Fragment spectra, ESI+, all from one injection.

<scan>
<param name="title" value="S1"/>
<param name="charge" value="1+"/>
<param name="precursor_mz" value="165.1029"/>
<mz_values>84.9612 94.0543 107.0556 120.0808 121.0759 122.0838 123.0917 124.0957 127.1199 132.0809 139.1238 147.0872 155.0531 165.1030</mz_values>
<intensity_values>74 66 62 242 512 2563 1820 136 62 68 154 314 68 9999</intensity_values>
<ion>"" "" "" "C8H10N+" "C7H9N2+" "" "C7H11N2+" "" "" "" "" "" "" "C9H13N2O+ precursor"</ion>
</scan>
C9H13N2O+; most likely C9H12N2O as [M+H]+. No structure assigned. Class: Diazines. tR 1.9 min.

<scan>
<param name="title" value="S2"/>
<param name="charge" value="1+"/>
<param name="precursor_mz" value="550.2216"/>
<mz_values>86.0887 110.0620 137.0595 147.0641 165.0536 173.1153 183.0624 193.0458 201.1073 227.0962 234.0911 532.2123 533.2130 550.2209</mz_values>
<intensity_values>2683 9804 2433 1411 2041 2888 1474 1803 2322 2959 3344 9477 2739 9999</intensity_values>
<ion>"" "C3H9FNO2+" "" "C6H11O4+" "" "" "" "" "" "C14H12FN2+" "" "C27H27FN7O4+" "" "C27H29FN7O5+ precursor"</ion>
</scan>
Ion C27H29FN7O5+; neutral C27H28FN7O5, RDBE 17; structure open. tR 2.1 min.

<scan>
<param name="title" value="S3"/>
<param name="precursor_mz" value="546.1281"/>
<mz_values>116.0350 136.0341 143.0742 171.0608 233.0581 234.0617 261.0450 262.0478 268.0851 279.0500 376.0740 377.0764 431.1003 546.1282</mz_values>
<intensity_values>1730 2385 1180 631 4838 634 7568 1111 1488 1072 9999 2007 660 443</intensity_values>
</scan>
Unknown. tR 2.4 min.

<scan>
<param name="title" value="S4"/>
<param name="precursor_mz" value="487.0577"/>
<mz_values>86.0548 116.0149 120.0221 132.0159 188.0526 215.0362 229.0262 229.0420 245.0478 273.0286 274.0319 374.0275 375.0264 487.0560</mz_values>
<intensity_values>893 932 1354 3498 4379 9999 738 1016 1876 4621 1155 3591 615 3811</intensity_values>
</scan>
Not annotated. tR 2.9 min.

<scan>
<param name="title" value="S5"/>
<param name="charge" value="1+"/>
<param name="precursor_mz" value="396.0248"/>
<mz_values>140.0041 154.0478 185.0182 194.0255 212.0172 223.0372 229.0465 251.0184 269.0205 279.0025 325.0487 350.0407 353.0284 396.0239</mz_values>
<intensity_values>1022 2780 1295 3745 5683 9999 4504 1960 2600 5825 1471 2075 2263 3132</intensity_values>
<ion>"" "" "" "" "" "" "" "" "C11H7F2N2O2S+" "" "" "C15H7F3N3O4+" "" "C16H9F3N3O4S+ precursor"</ion>
</scan>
C16H9F3N3O4S+ fits the precursor and fragments; [M+H]+ of C16H8F3N3O4S. Structure not assigned. tR 3.0 min.

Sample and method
Study organism: Escherichia coli
Instrument: maXis 4G
This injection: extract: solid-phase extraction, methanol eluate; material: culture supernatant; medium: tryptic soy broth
Study: AMG Bloom Attack
